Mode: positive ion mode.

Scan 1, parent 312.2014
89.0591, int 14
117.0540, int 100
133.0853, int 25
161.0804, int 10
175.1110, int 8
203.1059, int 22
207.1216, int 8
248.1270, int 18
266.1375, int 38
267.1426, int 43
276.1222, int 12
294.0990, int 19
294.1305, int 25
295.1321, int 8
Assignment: C13H30NO7+; most likely C13H26O7 as [M+NH4]+. No structure assigned. Retention 3.0 min.
Possible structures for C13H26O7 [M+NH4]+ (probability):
CCOCCOCCOCCOCCOCC(=O)OC 0.11
none of these 0.89
Annotated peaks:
m/z 89.0591 C4H9O2+
m/z 117.0540 C5H9O3+
m/z 133.0853 C6H13O3+
m/z 161.0804 C7H13O4+
m/z 207.1216 C9H19O5+
m/z 267.1426 C11H23O7+

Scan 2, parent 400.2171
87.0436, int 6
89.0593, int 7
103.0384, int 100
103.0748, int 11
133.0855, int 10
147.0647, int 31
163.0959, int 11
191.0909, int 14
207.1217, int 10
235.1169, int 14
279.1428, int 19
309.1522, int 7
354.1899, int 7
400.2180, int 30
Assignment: C16H34NO10+; most likely C16H30O10 as [M+NH4]+. No structure assigned. Class: Carboxylic acids and derivatives. Retention 3.0 min.
Possible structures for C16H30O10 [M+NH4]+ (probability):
COC(=O)CCOCCOCCOCCOCCOCCOCC(=O)O 0.14
CCOC(=O)COCCOCCOCCOCCOCCOCC(=O)O (in silico) 0.11
none of these 0.75
Annotated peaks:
m/z 87.0436 C4H7O2+
m/z 89.0593 C4H9O2+
m/z 103.0384 C4H7O3+
m/z 103.0748 C5H11O2+
m/z 133.0855 C6H13O3+
m/z 147.0647 C6H11O4+
m/z 163.0959 C7H15O4+
m/z 191.0909 C8H15O5+
m/z 207.1217 C9H19O5+
m/z 235.1169 C10H19O6+
m/z 279.1428 C12H23O7+
m/z 309.1522 C13H25O8+
m/z 400.2180 C16H34NO10+ (precursor)

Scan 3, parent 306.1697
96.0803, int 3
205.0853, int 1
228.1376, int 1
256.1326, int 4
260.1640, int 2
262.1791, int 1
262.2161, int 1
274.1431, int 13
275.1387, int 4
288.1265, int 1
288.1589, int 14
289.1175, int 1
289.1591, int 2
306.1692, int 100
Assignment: C17H24NO4+; most likely C17H23NO4 as [M+H]+. No structure assigned. Retention 3.2 min.
Possible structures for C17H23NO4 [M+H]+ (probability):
COC1CC=C2CCN3CCCC4(O)COC(=O)C=C4C23C1 0.21
COC1CC=C2CCN3CCCC4(CO)OC(=O)C=C4C23C1 0.06
CCC1=CC2CC3(OC(=O)C=C13)C1CCC(C(OC)OC)N21 0.04
COC(=O)CCC1CC2=CC(=O)OC23CC1N1CCCCC13 (in silico) 0.03
none of these 0.66
Annotated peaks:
m/z 96.0803 C6H10N+
m/z 205.0853 C12H13O3+
m/z 228.1376 C15H18NO+
m/z 256.1326 C16H18NO2+
m/z 260.1640 C16H22NO2+
m/z 262.1791 C16H24NO2+
m/z 274.1431 C16H20NO3+
m/z 288.1589 C17H22NO3+
m/z 306.1692 C17H24NO4+ (precursor)

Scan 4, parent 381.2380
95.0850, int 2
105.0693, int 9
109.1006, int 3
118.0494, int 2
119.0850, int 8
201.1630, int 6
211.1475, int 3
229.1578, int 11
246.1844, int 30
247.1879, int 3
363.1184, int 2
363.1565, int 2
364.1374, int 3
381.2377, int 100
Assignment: Level 4: C20H32N2O5 | [M+H]+. Retention 3.2 min.
Annotated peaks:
m/z 95.0850 C7H11+
m/z 105.0693 C8H9+
m/z 109.1006 C8H13+
m/z 118.0494 C4H8NO3+
m/z 119.0850 C9H11+
m/z 201.1630 C15H21+
m/z 229.1578 C16H21O+
m/z 246.1844 C16H24NO+
m/z 381.2377 C20H33N2O5+ (precursor)

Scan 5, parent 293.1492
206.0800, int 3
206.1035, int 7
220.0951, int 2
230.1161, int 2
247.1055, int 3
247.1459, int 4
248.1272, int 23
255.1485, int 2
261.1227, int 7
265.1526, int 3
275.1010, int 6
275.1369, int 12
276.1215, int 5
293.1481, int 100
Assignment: C15H21N2O4+; most likely C15H20N2O4 as [M+H]+. No structure assigned. Retention 3.2 min.
Possible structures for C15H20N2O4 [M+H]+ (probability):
Bripiodionen, CC(C)C1OC(=C2C(=O)C(CC(N)=O)N=C2O)C=CC1C 0.12
Epiderstatin, CC1CC(C)C(O)=NC1=CC(=O)CC1CC(=O)N=C(O)C1 0.09
none of these 0.79
Annotated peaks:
m/z 206.0800 C11H12NO3+
m/z 206.1035 C11H14N2O2+•
m/z 220.0951 C12H14NO3+
m/z 230.1161 C14H16NO2+
m/z 248.1272 C14H18NO3+
m/z 261.1227 C14H17N2O3+
m/z 265.1526 C14H21N2O3+
m/z 275.1369 C15H19N2O3+
m/z 276.1215 C15H18NO4+
m/z 293.1481 C15H21N2O4+ (precursor)

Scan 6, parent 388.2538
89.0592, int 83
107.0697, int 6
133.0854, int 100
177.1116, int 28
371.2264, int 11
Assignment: Octaethylene glycol, OCCOCCOCCOCCOCCOCCOCCOCCO; C16H34O9, [M+NH4]+. No standard was run. Class: Organooxygen compounds. Retention 3.2 min.
Possible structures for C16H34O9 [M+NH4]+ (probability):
Octaethylene glycol, OCCOCCOCCOCCOCCOCCOCCOCCO 0.90
none of these 0.10
Annotated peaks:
m/z 89.0592 C4H9O2+
m/z 107.0697 C4H11O3+
m/z 133.0854 C6H13O3+
m/z 177.1116 C8H17O4+
m/z 371.2264 C16H35O9+

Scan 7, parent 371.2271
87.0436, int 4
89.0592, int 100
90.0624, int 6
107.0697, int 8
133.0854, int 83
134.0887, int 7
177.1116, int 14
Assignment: Composition C16H35O9+; not identified further. Retention 3.2 min.
Annotated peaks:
m/z 87.0436 C4H7O2+
m/z 89.0592 C4H9O2+
m/z 107.0697 C4H11O3+
m/z 133.0854 C6H13O3+
m/z 177.1116 C8H17O4+

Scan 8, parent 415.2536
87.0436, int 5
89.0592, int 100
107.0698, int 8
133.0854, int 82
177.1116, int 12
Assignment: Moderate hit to Nonaethylene glycol, OCCOCCOCCOCCOCCOCCOCCOCCOCCO; C18H38O10 as [M+H]+. The formula is firmer than the structure. Belongs to Organooxygen compounds. Retention 3.5 min.
Annotated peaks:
m/z 87.0436 C4H7O2+
m/z 89.0592 C4H9O2+
m/z 107.0698 C4H11O3+
m/z 133.0854 C6H13O3+
m/z 177.1116 C8H17O4+

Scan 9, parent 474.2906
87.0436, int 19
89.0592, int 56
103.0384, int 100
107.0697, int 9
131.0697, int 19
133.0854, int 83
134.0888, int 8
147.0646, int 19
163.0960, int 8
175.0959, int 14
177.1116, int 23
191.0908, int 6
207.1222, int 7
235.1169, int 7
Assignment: C20H44NO11+; most likely C20H40O11 as [M+NH4]+. No structure assigned. Retention 3.5 min.
Possible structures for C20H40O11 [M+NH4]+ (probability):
CCOC(=O)COCCOCCOCCOCCOCCOCCOCCOCCO (in silico) 0.19
none of these 0.81
Annotated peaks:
m/z 87.0436 C4H7O2+
m/z 89.0592 C4H9O2+
m/z 103.0384 C4H7O3+
m/z 107.0697 C4H11O3+
m/z 131.0697 C6H11O3+
m/z 133.0854 C6H13O3+
m/z 147.0646 C6H11O4+
m/z 163.0960 C7H15O4+
m/z 175.0959 C8H15O4+
m/z 177.1116 C8H17O4+
m/z 191.0908 C8H15O5+
m/z 207.1222 C9H19O5+
m/z 235.1169 C10H19O6+

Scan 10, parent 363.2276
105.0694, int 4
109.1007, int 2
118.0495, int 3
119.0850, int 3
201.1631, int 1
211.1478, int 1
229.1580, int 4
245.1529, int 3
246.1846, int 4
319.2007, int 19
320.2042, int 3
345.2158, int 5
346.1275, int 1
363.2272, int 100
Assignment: Tentative composition C20H31N2O4+. Retention 3.6 min.
Annotated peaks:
m/z 105.0694 C8H9+
m/z 109.1007 C8H13+
m/z 118.0495 C4H8NO3+
m/z 119.0850 C9H11+
m/z 201.1631 C15H21+
m/z 211.1478 C16H19+
m/z 229.1580 C16H21O+
m/z 245.1529 C16H21O2+
m/z 246.1846 C16H24NO+
m/z 319.2007 C18H27N2O3+
m/z 345.2158 C20H29N2O3+
m/z 363.2272 C20H31N2O4+ (precursor)

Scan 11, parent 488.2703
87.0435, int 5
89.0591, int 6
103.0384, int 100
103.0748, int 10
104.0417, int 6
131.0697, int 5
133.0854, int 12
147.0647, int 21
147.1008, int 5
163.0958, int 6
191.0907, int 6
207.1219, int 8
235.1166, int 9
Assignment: C20H42NO12+; most likely C20H38O12 as [M+NH4]+. No structure assigned. Retention 3.6 min.
Possible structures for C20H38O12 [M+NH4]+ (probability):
CCOC(=O)COCCOCCOCCOCCOCCOCCOCCOCC(=O)O (in silico) 0.15
COC(=O)CCOCCOCCOCCOCCOCCOCCOCCOCC(=O)O 0.13
COC(=O)COCCOCCOCCOCCOCCOCCOCCOCC(=O)OC 0.04
CC(=O)OCCOCCOCCOCCOCCOCCOCCOCCOCC(=O)O 0.03
none of these 0.65
Annotated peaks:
m/z 87.0435 C4H7O2+
m/z 89.0591 C4H9O2+
m/z 103.0384 C4H7O3+
m/z 103.0748 C5H11O2+
m/z 131.0697 C6H11O3+
m/z 133.0854 C6H13O3+
m/z 147.0647 C6H11O4+
m/z 147.1008 C7H15O3+
m/z 163.0958 C7H15O4+
m/z 191.0907 C8H15O5+
m/z 207.1219 C9H19O5+
m/z 235.1166 C10H19O6+

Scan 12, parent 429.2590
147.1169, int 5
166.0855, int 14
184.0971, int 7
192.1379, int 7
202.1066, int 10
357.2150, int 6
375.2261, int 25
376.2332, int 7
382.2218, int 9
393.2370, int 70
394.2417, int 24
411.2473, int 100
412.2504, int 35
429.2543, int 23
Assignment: C21H37N2O7+; most likely C21H36N2O7 as [M+H]+. No structure assigned. Retention 3.6 min.
Annotated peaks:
m/z 147.1169 C11H15+
m/z 166.0855 C9H12NO2+
m/z 192.1379 C12H18NO+
m/z 202.1066 C9H16NO4+
m/z 357.2150 C21H29N2O3+
m/z 375.2261 C21H31N2O4+
m/z 382.2218 C20H32NO6+
m/z 393.2370 C21H33N2O5+
m/z 411.2473 C21H35N2O6+
m/z 429.2543 C21H37N2O7+ (precursor)

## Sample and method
Source given for the study: environmental samples
Mass spectrometer: LTQ Orbitrap Elite
Method: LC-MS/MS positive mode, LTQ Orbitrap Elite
Setting: pier ocean water
Site: Imperial Beach
Extract: PPL solid-phase extraction
Material: seawater or river water
Latitude and longitude as deposited: 32.58 N, 117.14 W
Project: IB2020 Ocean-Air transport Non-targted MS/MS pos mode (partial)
